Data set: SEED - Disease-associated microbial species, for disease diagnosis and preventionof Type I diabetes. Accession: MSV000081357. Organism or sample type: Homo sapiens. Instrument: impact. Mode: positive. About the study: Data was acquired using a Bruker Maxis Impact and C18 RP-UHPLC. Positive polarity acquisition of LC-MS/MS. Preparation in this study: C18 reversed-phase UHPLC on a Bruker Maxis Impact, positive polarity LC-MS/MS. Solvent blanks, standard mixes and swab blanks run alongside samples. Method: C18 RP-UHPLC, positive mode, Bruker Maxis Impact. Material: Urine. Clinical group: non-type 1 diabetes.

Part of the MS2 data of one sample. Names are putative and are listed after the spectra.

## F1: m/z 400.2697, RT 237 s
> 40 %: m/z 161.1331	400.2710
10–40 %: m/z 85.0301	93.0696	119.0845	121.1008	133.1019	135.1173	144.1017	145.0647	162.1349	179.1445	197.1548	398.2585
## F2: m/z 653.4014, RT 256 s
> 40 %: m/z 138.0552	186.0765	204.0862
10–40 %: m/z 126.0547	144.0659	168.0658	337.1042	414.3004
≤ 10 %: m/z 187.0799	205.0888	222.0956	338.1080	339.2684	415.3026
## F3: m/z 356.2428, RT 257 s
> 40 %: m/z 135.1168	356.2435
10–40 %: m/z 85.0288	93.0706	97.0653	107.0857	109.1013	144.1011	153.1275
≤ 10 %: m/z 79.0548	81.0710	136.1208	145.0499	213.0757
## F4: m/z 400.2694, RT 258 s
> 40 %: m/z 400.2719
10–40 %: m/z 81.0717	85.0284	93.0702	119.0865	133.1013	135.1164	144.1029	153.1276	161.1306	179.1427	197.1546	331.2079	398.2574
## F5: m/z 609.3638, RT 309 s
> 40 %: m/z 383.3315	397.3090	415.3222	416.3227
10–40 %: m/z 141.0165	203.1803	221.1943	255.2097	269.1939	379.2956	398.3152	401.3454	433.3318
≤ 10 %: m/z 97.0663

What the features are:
F1 (400.2697): The ion is C21H38NO6+.
Fragment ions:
  m/z 400.2710 precursor
  m/z 197.1548 C12H21O2+
  m/z 161.1331 C12H17+
  m/z 145.0647 C10H9O+
  m/z 144.1017 C7H14NO2+
  m/z 135.1173 C10H15+
  m/z 133.1019 C10H13+
  m/z 121.1008 C9H13+
  m/z 93.0696 C7H9+
F2 (653.4014): C34H57N2O10+; most likely C34H56N2O10 as [M+H]+. No structure assigned. Class: Steroids and steroid derivatives.
Fragment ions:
  m/z 414.3004 C26H40NO3+
  m/z 339.2684 C24H35O+
  m/z 337.1042 C15H17N2O7+
  m/z 204.0862 C8H14NO5+
  m/z 186.0765 C8H12NO4+
  m/z 168.0658 C8H10NO3+
  m/z 144.0659 C6H10NO3+
  m/z 138.0552 C7H8NO2+
  m/z 126.0547 C6H8NO2+
Structure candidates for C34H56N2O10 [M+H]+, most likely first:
  CC(=O)NC1C(OC2CC3CC(O)CCC3(C)C3CCC4(C)C(C(C)CCC(=O)NCC(=O)O)CCC4C23)OC(CO)C(O)C1O: 0.30
  CC(=O)NC1C(OC2CCC3(C)C(C2)CC(O)C2C3CCC3(C)C(C(C)CCC(=O)NCC(=O)O)CCC23)OC(CO)C(O)C1O: 0.20
  not listed: 0.50
F3 (356.2428): The ion is C19H34NO5+.
Fragment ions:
  m/z 356.2435 precursor
  m/z 213.0757 C10H13O5+
  m/z 153.1275 C10H17O+
  m/z 145.0499 C6H9O4+
  m/z 135.1168 C10H15+
  m/z 109.1013 C8H13+
  m/z 107.0857 C8H11+
  m/z 97.0653 C6H9O+
  m/z 93.0706 C7H9+
  m/z 85.0288 C4H5O2+
  m/z 81.0710 C6H9+
  m/z 79.0548 C6H7+
F4 (400.2694): acylcarnitine; CAR 14:2;O2; C21H37NO6; [M+H]+.
Fragment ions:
  m/z 400.2719 precursor
  m/z 197.1546 C12H21O2+
  m/z 179.1427 C12H19O+
  m/z 153.1276 C10H17O+
  m/z 144.1029 C7H14NO2+
  m/z 135.1164 C10H15+
  m/z 133.1013 C10H13+
  m/z 119.0865 C9H11+
  m/z 93.0702 C7H9+
  m/z 85.0284 C4H5O2+
F5 (609.3638): The ion is C33H53O10+. Class: Steroids and steroid derivatives. Confidence 0.94.
Fragment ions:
  m/z 433.3318 C27H45O4+
  m/z 415.3222 C27H43O3+
  m/z 397.3090 C27H41O2+
  m/z 383.3315 C27H43O+
  m/z 203.1803 C15H23+
